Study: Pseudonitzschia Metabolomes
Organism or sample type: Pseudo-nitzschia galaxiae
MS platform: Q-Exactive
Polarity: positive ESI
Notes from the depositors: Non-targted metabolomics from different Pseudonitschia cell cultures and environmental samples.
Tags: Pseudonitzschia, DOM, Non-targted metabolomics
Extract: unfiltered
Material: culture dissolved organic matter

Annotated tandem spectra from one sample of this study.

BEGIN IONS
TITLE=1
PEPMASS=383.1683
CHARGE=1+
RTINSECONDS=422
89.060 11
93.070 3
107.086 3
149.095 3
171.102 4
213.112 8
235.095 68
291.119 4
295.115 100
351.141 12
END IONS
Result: Likely formula C17H28O8 ([M+Na]+, ion C17H28NaO8+).
Peak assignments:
351.141: C16H24NaO7+ (loss of CH4O)
295.115: C13H20NaO6+ (loss of C4H8O2)
235.095: C11H16NaO4+
213.112: C11H17O4+
89.060: C4H9O2+

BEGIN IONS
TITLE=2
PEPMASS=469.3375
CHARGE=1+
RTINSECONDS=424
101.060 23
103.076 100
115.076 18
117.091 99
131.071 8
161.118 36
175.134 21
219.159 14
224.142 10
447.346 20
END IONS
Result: Likely formula C23H48O9 ([M+H]+, ion C23H49O9+).
Peak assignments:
224.142: C13H20O3+•
219.159: C11H23O4+
175.134: C9H19O3+
161.118: C8H17O3+
131.071: C6H11O3+
117.091: C6H13O2+
115.076: C6H11O2+
103.076: C5H11O2+
101.060: C5H9O2+
Possible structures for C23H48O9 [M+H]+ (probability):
CCOCC(O)COC(C)COC(C)COC(C)COC(C)COC(C)COC(C)CO: 0.10
CC(O)COC(C)COC(C)COC(C)COC(C)COC(C)COC(C)COCCO (in silico): 0.09
CC(CO)OCC(C)OCC(C)OCC(C)OCC(C)OCC(C)OCC(C)OCCO (in silico): 0.07
something else: 0.74

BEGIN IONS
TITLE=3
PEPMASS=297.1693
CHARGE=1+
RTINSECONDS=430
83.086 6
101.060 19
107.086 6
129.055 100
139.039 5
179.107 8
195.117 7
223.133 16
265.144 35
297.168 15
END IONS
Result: Composition C16H25O5+; not identified further.
Peak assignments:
297.168: C16H25O5+ (precursor)
265.144: C15H21O4+ (loss of CH4O)
223.133: C13H19O3+ (loss of C3H6O2)
195.117: C15H15+
179.107: C11H15O2+
139.039: C7H7O3+
129.055: C6H9O3+
107.086: C8H11+
101.060: C5H9O2+
83.086: C6H11+

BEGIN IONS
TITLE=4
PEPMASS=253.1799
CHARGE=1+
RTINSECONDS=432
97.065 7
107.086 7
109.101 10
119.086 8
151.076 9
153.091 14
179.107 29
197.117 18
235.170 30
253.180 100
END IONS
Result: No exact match. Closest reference: b-Caryophyllene oxide, C=C1CCC2OC2(C)CCC2C1CC2(C)C ([M+H]+ 221.1900), shifted by +31.9898 (+O2). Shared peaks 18, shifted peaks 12. That gives C15H24O3 ([M+H]+). The scaffold is a hypothesis.
Peak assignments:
253.180: C15H25O3+ (precursor)
235.170: C15H23O2+ (loss of H2O)
197.117: C11H17O3+ (loss of C4H8)
179.107: C11H15O2+ (loss of C4H10O)
153.091: C9H13O2+
151.076: C9H11O2+
119.086: C9H11+
109.101: C8H13+
107.086: C8H11+
97.065: C6H9O+

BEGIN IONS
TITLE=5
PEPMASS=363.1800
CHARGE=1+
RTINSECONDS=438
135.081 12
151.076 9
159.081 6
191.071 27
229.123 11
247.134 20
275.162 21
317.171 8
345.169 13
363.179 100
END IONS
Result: Composition C20H27O6+; not identified further.
Peak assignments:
363.179: C20H27O6+ (precursor)
247.134: C15H19O3+
229.123: C15H17O2+
191.071: C11H11O3+
159.081: C11H11O+
151.076: C9H11O2+
135.081: C9H11O+

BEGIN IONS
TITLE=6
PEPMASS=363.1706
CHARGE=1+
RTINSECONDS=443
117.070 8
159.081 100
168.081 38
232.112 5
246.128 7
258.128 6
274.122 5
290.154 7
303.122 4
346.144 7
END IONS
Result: Likely formula C22H22N2O3 ([M+H]+, ion C22H23N2O3+).
Peak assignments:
346.144: C22H20NO3+ (loss of NH3)
290.154: C20H20NO+ (loss of C2H3NO2)
274.122: C19H16NO+ (loss of C3H7NO2)
258.128: C19H16N+
246.128: C18H16N+
232.112: C17H14N+
168.081: C12H10N+
159.081: C11H11O+
117.070: C9H9+

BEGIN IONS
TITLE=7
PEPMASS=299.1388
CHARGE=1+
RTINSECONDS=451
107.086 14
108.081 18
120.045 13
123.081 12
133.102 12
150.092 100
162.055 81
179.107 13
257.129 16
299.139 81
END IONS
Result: Composition C17H19N2O3+; not identified further.
Peak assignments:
299.139: C17H19N2O3+ (precursor)
257.129: C15H17N2O2+ (loss of C2H2O)
179.107: C11H15O2+
162.055: C9H8NO2+
150.092: C9H12NO+
133.102: C10H13+
123.081: C8H11O+
120.045: C7H6NO+
108.081: C7H10N+
107.086: C8H11+

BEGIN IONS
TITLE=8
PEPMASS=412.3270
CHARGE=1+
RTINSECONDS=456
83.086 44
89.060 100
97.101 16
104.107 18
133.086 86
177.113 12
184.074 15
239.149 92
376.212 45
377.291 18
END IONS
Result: Likely formula C20H42O7 ([M+NH4]+, ion C20H46NO7+). Likely class: Organooxygen compounds.
Peak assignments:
377.291: C20H41O6+ (loss of H2O + NH3)
239.149: C10H23O6+
177.113: C8H17O4+
133.086: C6H13O3+
97.101: C7H13+
89.060: C4H9O2+
83.086: C6H11+
Possible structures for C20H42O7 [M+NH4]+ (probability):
OCCCCCCCCCCOCCOCCOCCOCCOCCO (in silico): 0.09
CCCCCCCCC(O)COCCOCCOCCOCCOCCO: 0.07
something else: 0.84

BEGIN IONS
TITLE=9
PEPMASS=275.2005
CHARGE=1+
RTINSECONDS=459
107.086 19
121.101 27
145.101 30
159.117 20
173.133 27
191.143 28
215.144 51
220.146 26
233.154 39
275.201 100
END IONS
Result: Composition C18H27O2+; not identified further.
Peak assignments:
275.201: C18H27O2+ (precursor)
233.154: C15H21O2+ (loss of C3H6)
220.146: C14H20O2+•
215.144: C15H19O+ (loss of C3H8O)
191.143: C13H19O+ (loss of C5H8O)
173.133: C13H17+
159.117: C12H15+
145.101: C11H13+
121.101: C9H13+
107.086: C8H11+

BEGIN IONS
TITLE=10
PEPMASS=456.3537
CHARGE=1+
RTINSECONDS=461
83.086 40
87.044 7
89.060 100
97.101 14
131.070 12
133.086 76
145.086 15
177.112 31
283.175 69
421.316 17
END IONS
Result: Likely formula C22H46O8 ([M+NH4]+, ion C22H50NO8+).
Peak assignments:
421.316: C22H45O7+ (loss of H2O + NH3)
283.175: C12H27O7+
177.112: C8H17O4+
145.086: C7H13O3+
133.086: C6H13O3+
131.070: C6H11O3+
97.101: C7H13+
89.060: C4H9O2+
87.044: C4H7O2+
83.086: C6H11+

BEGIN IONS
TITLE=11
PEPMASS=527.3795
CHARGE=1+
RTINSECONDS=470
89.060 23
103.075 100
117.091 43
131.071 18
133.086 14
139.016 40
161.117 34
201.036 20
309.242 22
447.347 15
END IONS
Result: Likely formula C26H54O10 ([M+H]+, ion C26H55O10+).
Peak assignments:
161.117: C8H17O3+
133.086: C6H13O3+
131.071: C6H11O3+
117.091: C6H13O2+
103.075: C5H11O2+
89.060: C4H9O2+

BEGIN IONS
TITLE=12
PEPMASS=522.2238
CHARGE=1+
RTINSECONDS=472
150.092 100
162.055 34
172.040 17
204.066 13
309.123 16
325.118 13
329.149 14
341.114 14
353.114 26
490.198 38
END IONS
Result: Likely formula C28H31N3O7 ([M+H]+, ion C28H32N3O7+).
Peak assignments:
490.198: C27H28N3O6+ (loss of CH4O)
353.114: C19H17N2O5+
341.114: C18H17N2O5+
329.149: C18H21N2O4+
325.118: C18H17N2O4+
309.123: C18H17N2O3+
204.066: C11H10NO3+
172.040: C10H6NO2+
162.055: C9H8NO2+
150.092: C9H12NO+

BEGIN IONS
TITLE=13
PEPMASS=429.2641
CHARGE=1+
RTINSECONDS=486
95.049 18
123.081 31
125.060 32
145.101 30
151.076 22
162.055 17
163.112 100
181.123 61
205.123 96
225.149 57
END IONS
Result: Ion formula probably C26H37O5+.
Peak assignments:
225.149: C13H21O3+
205.123: C13H17O2+
181.123: C11H17O2+
163.112: C11H15O+
151.076: C9H11O2+
145.101: C11H13+
125.060: C7H9O2+
123.081: C8H11O+
95.049: C6H7O+

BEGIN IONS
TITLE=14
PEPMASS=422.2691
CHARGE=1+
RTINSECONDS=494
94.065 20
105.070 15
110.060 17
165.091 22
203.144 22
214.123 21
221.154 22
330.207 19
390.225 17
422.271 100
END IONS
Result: Ion formula probably C27H36NO3+. Another ion of the same compound would help confirm this.
Peak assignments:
422.271: C27H36NO3+ (precursor)
330.207: C20H28NO3+ (loss of C7H8)
221.154: C14H21O2+
214.123: C14H16NO+
203.144: C14H19O+
165.091: C10H13O2+
110.060: C6H8NO+
105.070: C8H9+
94.065: C6H8N+

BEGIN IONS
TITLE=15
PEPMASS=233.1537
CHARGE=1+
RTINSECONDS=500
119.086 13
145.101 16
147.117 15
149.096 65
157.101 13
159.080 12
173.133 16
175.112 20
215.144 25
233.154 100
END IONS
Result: Composition C15H21O2+; not identified further.
Peak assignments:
233.154: C15H21O2+ (precursor)
215.144: C15H19O+ (loss of H2O)
175.112: C12H15O+ (loss of C3H6O)
173.133: C13H17+ (loss of C2H4O2)
159.080: C11H11O+ (loss of C4H10O)
157.101: C12H13+ (loss of C3H8O2)
149.096: C10H13O+ (loss of C5H8O)
147.117: C11H15+ (loss of C4H6O2)
145.101: C11H13+ (loss of C4H8O2)
119.086: C9H11+

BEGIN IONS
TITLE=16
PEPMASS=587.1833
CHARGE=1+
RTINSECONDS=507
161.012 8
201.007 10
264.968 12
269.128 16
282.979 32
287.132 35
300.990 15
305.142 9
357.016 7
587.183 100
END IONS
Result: Unknown.

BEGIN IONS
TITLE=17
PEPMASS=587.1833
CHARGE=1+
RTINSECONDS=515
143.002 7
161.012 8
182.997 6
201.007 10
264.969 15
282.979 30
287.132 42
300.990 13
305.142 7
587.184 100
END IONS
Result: Unknown.

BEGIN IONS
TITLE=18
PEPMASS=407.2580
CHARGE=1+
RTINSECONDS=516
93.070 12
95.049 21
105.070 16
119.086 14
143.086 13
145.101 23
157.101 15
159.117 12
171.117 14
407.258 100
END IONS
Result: Ion formula probably C27H35O3+.
Peak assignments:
407.258: C27H35O3+ (precursor)
171.117: C13H15+
159.117: C12H15+
157.101: C12H13+
145.101: C11H13+
143.086: C11H11+
119.086: C9H11+
105.070: C8H9+
95.049: C6H7O+
93.070: C7H9+

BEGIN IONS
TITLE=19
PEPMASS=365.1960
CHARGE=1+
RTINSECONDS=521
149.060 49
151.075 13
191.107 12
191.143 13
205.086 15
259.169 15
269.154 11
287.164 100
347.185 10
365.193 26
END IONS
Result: Likely formula C20H28O6 ([M+H]+, ion C20H29O6+).
Peak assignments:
365.193: C20H29O6+ (precursor)
347.185: C20H27O5+ (loss of H2O)
287.164: C18H23O3+ (loss of C2H6O3)
269.154: C18H21O2+ (loss of C2H8O4)
259.169: C17H23O2+
205.086: C12H13O3+
191.143: C13H19O+
191.107: C12H15O2+
151.075: C9H11O2+
149.060: C9H9O2+
Possible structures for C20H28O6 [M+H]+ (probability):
CC(=O)OC1CCC(C)(C)C2(O)C(O)C3C(=O)C4=C(CC3CC12)OCC4: 0.10
COC(=O)C1(C)CCCC2(C)C1CCC1(O)OC12CCC1=CCOC1=O: 0.04
something else: 0.86

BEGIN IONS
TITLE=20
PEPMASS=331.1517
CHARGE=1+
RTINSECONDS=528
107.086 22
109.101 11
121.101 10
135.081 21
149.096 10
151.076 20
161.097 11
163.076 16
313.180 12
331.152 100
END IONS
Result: Likely formula C17H24O5 ([M+Na]+, ion C17H24NaO5+).
Peak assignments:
331.152: C17H24NaO5+ (precursor)
163.076: C10H11O2+
161.097: C11H13O+
151.076: C9H11O2+
149.096: C10H13O+
135.081: C9H11O+
121.101: C9H13+
109.101: C8H13+
107.086: C8H11+

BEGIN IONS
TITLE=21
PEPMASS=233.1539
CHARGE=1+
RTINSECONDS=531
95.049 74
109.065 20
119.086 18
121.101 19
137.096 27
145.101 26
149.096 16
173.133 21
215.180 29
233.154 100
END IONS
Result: Composition C15H21O2+; not identified further.
Peak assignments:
233.154: C15H21O2+ (precursor)
173.133: C13H17+ (loss of C2H4O2)
149.096: C10H13O+ (loss of C5H8O)
145.101: C11H13+ (loss of C4H8O2)
137.096: C9H13O+ (loss of C6H8O)
121.101: C9H13+
119.086: C9H11+
109.065: C7H9O+
95.049: C6H7O+

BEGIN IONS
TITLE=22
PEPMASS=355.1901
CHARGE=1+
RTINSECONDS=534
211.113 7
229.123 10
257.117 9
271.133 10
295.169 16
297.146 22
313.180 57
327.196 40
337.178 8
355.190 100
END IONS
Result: Composition C22H27O4+; not identified further.
Peak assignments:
355.190: C22H27O4+ (precursor)
327.196: C21H27O3+ (loss of CO)
313.180: C20H25O3+ (loss of C2H2O)
295.169: C20H23O2+ (loss of C2H4O2)
271.133: C17H19O3+ (loss of C5H8O)
257.117: C16H17O3+ (loss of C6H10O)
229.123: C15H17O2+
211.113: C15H15O+

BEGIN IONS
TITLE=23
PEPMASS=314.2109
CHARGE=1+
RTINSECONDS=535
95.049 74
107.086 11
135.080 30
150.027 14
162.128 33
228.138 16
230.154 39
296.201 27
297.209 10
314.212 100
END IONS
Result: Level 4: C20H27NO2 | [M+H]+.
Peak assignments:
314.212: C20H28NO2+ (precursor)
297.209: C20H27NO+•
296.201: C20H26NO+ (loss of H2O)
230.154: C15H20NO+ (loss of C5H8O)
228.138: C15H18NO+ (loss of C5H10O)
162.128: C11H16N+
135.080: C9H11O+
107.086: C8H11+
95.049: C6H7O+

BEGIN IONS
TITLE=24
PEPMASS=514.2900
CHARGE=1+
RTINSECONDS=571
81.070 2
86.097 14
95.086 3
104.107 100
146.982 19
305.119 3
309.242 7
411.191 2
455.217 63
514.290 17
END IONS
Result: Lipid LPC 16:2 (C24H46NO7P, [M+Na]+); chains and positions are not fixed.
Peak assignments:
514.290: C24H46NNaO7P+ (precursor)
455.217: C21H37NaO7P+ (loss of C3H9N)
309.242: C19H33O3+
146.982: C2H5NaO4P+
104.107: C5H14NO+
86.097: C5H12N+

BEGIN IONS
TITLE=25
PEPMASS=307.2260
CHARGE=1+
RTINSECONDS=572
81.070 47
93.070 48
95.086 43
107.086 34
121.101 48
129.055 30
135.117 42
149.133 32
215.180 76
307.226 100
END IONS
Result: Composition C19H31O3+; not identified further.
Peak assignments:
307.226: C19H31O3+ (precursor)
215.180: C16H23+ (loss of C3H8O3)
149.133: C11H17+
135.117: C10H15+
129.055: C6H9O3+
121.101: C9H13+
107.086: C8H11+
95.086: C7H11+
93.070: C7H9+
81.070: C6H9+

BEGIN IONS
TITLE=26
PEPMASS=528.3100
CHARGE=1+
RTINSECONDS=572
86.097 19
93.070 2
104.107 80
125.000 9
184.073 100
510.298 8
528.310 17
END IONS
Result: Lipid: LPC 19:5 (C27H46NO7P, [M+H]+). Double-bond position and branching are not determined.
Peak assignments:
528.310: C27H47NO7P+ (precursor)
510.298: C27H45NO6P+ (loss of H2O)
184.073: C5H15NO4P+
125.000: C2H6O4P+
104.107: C5H14NO+
86.097: C5H12N+

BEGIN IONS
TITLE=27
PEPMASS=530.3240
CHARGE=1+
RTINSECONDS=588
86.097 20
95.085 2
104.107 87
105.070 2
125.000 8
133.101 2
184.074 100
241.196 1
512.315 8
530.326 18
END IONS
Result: Fragments are those of a lysophosphatidylcholine. Mass fits LPC 19:4, C27H48NO7P, as [M+H]+. The chain is known only by its carbons and double bonds.
Peak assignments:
530.326: C27H49NO7P+ (precursor)
512.315: C27H47NO6P+ (loss of H2O)
184.074: C5H15NO4P+
125.000: C2H6O4P+
104.107: C5H14NO+
86.097: C5H12N+

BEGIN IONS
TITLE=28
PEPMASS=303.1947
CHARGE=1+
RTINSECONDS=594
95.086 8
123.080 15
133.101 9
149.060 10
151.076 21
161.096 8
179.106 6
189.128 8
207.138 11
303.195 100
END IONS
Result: Composition C19H27O3+; not identified further.
Peak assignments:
303.195: C19H27O3+ (precursor)
207.138: C13H19O2+ (loss of C6H8O)
189.128: C13H17O+
179.106: C11H15O2+
161.096: C11H13O+
151.076: C9H11O2+
149.060: C9H9O2+
133.101: C10H13+
123.080: C8H11O+
95.086: C7H11+

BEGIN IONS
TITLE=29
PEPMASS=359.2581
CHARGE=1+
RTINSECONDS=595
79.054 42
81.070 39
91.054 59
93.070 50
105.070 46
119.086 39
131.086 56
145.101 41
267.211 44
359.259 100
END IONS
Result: Composition C23H35O3+; not identified further.
Peak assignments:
359.259: C23H35O3+ (precursor)
267.211: C20H27+ (loss of C3H8O3)
145.101: C11H13+
131.086: C10H11+
119.086: C9H11+
105.070: C8H9+
93.070: C7H9+
91.054: C7H7+
81.070: C6H9+
79.054: C6H7+

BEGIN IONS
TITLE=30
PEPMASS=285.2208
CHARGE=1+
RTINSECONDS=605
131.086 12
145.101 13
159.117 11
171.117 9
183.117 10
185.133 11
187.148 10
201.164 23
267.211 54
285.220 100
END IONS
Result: Composition C20H29O+; not identified further. Likely class: Fatty Acyls.
Peak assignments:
285.220: C20H29O+ (precursor)
267.211: C20H27+ (loss of H2O)
201.164: C15H21+ (loss of C5H8O)
187.148: C14H19+ (loss of C6H10O)
185.133: C14H17+
183.117: C14H15+
171.117: C13H15+
159.117: C12H15+
145.101: C11H13+
131.086: C10H11+

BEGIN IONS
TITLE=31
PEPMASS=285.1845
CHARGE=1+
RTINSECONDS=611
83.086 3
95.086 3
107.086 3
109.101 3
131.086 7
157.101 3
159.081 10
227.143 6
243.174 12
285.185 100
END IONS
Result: Composition C19H25O2+; not identified further.
Peak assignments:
285.185: C19H25O2+ (precursor)
243.174: C17H23O+ (loss of C2H2O)
227.143: C16H19O+ (loss of C3H6O)
159.081: C11H11O+
157.101: C12H13+
131.086: C10H11+
109.101: C8H13+
107.086: C8H11+
95.086: C7H11+
83.086: C6H11+

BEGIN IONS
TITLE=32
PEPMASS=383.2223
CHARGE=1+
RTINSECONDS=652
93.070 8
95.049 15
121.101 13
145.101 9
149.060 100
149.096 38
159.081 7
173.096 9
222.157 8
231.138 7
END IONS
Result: Composition C24H31O4+; not identified further.
Peak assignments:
231.138: C15H19O2+
173.096: C12H13O+
159.081: C11H11O+
149.096: C10H13O+
149.060: C9H9O2+
145.101: C11H13+
121.101: C9H13+
95.049: C6H7O+
93.070: C7H9+

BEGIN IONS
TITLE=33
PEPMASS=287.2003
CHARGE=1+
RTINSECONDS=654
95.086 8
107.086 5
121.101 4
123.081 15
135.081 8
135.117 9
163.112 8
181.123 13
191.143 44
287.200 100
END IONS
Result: Composition C19H27O2+; not identified further.
Peak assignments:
287.200: C19H27O2+ (precursor)
191.143: C13H19O+ (loss of C6H8O)
181.123: C11H17O2+
163.112: C11H15O+
135.117: C10H15+
135.081: C9H11O+
123.081: C8H11O+
121.101: C9H13+
107.086: C8H11+
95.086: C7H11+

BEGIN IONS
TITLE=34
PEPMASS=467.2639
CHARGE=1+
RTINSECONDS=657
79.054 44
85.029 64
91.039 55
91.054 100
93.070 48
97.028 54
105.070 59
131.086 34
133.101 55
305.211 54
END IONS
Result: Composition C25H39O8+; not identified further.
Peak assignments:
305.211: C19H29O3+
133.101: C10H13+
131.086: C10H11+
105.070: C8H9+
97.028: C5H5O2+
93.070: C7H9+
91.054: C7H7+
91.039: C3H7O3+
85.029: C4H5O2+
79.054: C6H7+

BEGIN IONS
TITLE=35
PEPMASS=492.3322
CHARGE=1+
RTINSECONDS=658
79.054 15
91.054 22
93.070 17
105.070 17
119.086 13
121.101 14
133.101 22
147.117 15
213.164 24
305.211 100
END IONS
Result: Composition C28H46NO6+; not identified further.
Peak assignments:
305.211: C19H29O3+
213.164: C16H21+
147.117: C11H15+
133.101: C10H13+
121.101: C9H13+
119.086: C9H11+
105.070: C8H9+
93.070: C7H9+
91.054: C7H7+
79.054: C6H7+

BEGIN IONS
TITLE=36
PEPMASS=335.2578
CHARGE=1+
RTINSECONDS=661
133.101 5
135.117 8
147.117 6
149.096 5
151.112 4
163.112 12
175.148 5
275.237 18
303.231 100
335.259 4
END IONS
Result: Likely formula C21H34O3 ([M+H]+, ion C21H35O3+).
Peak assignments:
335.259: C21H35O3+ (precursor)
303.231: C20H31O2+ (loss of CH4O)
275.237: C19H31O+ (loss of C2H4O2)
175.148: C13H19+
163.112: C11H15O+
151.112: C10H15O+
149.096: C10H13O+
147.117: C11H15+
135.117: C10H15+
133.101: C10H13+

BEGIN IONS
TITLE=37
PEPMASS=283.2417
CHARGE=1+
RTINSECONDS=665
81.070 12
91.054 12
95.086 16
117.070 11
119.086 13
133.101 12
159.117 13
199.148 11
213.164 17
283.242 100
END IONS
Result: Composition C21H31+; not identified further.
Peak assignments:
283.242: C21H31+ (precursor)
213.164: C16H21+ (loss of C5H10)
199.148: C15H19+ (loss of C6H12)
159.117: C12H15+
133.101: C10H13+
119.086: C9H11+
117.070: C9H9+
95.086: C7H11+
91.054: C7H7+
81.070: C6H9+
Possible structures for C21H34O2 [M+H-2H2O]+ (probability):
C=CC1CCC2C3C(O)CC4CC(O)CCC4(C)C3CCC12C: 0.15
C=CC1CCC2C3CCC4CC(O)CCC4(C)C3CC(O)C12C: 0.09
something else: 0.76

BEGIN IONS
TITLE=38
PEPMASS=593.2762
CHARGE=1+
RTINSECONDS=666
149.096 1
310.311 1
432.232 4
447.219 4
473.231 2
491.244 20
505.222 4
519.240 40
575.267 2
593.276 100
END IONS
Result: Likely formula C35H36N4O5 ([M+H]+, ion C35H37N4O5+). Likely class: Tetrapyrroles and derivatives.
Peak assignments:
593.276: C35H37N4O5+ (precursor)
519.240: C32H31N4O3+ (loss of C3H6O2)
505.222: C31H29N4O3+ (loss of C4H8O2)
491.244: C31H31N4O2+
447.219: C29H27N4O+
432.232: C31H30NO+
Possible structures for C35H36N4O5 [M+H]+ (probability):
C=CC1=C(C)c2cc3[nH]c(cc4nc(cc5[nH]c(cc1n2)c(C)c5C=C)C(C)=C4C(O)CC(=O)OC)c(CCC(=O)O)c3C: 0.30
C=CC1=C(C)c2cc3[nH]c(cc4nc(cc5[nH]c(cc1n2)c(C)c5C=C)C(C)(O)C41CCC(=O)O1)c(CCC(=O)OC)c3C: 0.26
something else: 0.44
